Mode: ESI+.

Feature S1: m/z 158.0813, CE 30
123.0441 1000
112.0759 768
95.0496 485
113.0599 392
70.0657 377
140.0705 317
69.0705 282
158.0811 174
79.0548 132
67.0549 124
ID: The ion is C7H12NO3+.
Fragment ions: 158.0811 = C7H12NO3+ (precursor); 140.0705 = C7H10NO2+; 123.0441 = C7H7O2+; 113.0599 = C6H9O2+; 112.0759 = C6H10NO+; 95.0496 = C6H7O+; 79.0548 = C6H7+; 70.0657 = C4H8N+; 69.0705 = C5H9+; 67.0549 = C5H7+

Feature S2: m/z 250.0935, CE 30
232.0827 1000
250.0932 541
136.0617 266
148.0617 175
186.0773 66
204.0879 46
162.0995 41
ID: C10H12N5O3+; most likely C10H11N5O3 as [M+H]+. No structure assigned.
Fragment ions: 250.0932 = C10H12N5O3+ (precursor); 232.0827 = C10H10N5O2+; 204.0879 = C9H10N5O+; 186.0773 = C9H8N5+; 148.0617 = C6H6N5+; 136.0617 = C5H6N5+
Structure candidates for C10H11N5O3 [M+H]+, most likely first: O=C(O)C(=CCNc1ncnc2nc[nH]c12)CO (in silico) (0.08); 8,5'-Cyclo-2'-deoxyadenosine, Nc1ncnc2c1nc1n2C2CC(O)C(O2)C1O (0.06); not listed (0.86)

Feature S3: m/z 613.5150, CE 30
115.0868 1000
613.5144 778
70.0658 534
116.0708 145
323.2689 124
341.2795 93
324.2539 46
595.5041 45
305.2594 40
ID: C35H69N2O6+; most likely C35H68N2O6 as [M+H]+. No structure assigned. Class: Carboxylic acids and derivatives.
Fragment ions: 613.5144 = C35H69N2O6+ (precursor); 324.2539 = C19H34NO3+; 305.2594 = C19H33N2O+; 116.0708 = C5H10NO2+; 115.0868 = C5H11N2O+; 70.0658 = C4H8N+
Structure candidates for C35H68N2O6 [M+H]+, most likely first: CCCCCCCCCCCCCC(O)CC(=O)OC(CCCCCCCCCCC)CC(=O)NC(CCCN)C(=O)O (in silico) (0.13); CC(C)CCCCCCCCCCC(O)CC(=O)OC(CCCCCCCCC(C)C)CC(=O)NC(CCCN)C(=O)O (in silico) (0.07); not listed (0.80)

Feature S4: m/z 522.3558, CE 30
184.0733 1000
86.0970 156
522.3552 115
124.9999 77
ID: lysophosphatidylcholine; LPC 18:1; C26H52NO7P; [M+H]+.
Fragment ions: 522.3552 = C26H53NO7P+ (precursor); 184.0733 = C5H15NO4P+; 124.9999 = C2H6O4P+; 86.0970 = C5H12N+

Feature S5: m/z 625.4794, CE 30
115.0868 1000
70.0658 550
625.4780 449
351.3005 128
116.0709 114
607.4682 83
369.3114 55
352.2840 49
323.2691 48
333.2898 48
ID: C35H65N2O7+; most likely C35H64N2O7 as [M+H]+. No structure assigned. Class: Carboxylic acids and derivatives.
Fragment ions: 625.4780 = C35H65N2O7+ (precursor); 607.4682 = C35H63N2O6+; 369.3114 = C21H41N2O3+; 351.3005 = C21H39N2O2+; 116.0709 = C5H10NO2+; 115.0868 = C5H11N2O+; 70.0658 = C4H8N+

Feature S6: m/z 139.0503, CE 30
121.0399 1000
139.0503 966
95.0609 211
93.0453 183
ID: Putatively Urocanic acid (C6H6N2O2, [M+H]+): O=C(O)C=Cc1cnc[nH]1. Class: Azoles.
Fragment ions: 139.0503 = C6H7N2O2+ (precursor); 121.0399 = C6H5N2O+; 95.0609 = C5H7N2+; 93.0453 = C5H5N2+

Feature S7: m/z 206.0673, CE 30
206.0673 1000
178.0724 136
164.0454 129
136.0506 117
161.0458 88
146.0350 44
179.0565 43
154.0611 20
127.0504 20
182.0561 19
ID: C8H8N5O2+; most likely C8H7N5O2 as [M+H]+. No structure assigned.
Fragment ions: 206.0673 = C8H8N5O2+ (precursor); 179.0565 = C7H7N4O2+; 178.0724 = C7H8N5O+; 164.0454 = C7H6N3O2+; 161.0458 = C7H5N4O+; 146.0350 = C7H4N3O+; 136.0506 = C6H6N3O+
Structure candidates for C8H7N5O2 [M+H]+, most likely first: fpreQ1, NC1=NC(=O)C2=C(CNC=O)C=NC2=N1 (0.09); 3-(2-amino-6-oxo-1H-purin-9-yl)prop-2-enal, Nc1nc2c(ncn2C=CC=O)c(=O)[nH]1 (0.08); 6-acetyl-2-amino-3H-pteridin-4-one, CC(=O)c1cnc2nc(N)[nH]c(=O)c2n1 (0.03); not listed (0.80)

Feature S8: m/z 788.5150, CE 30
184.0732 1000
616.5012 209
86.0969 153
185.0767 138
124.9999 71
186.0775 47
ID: No annotation.
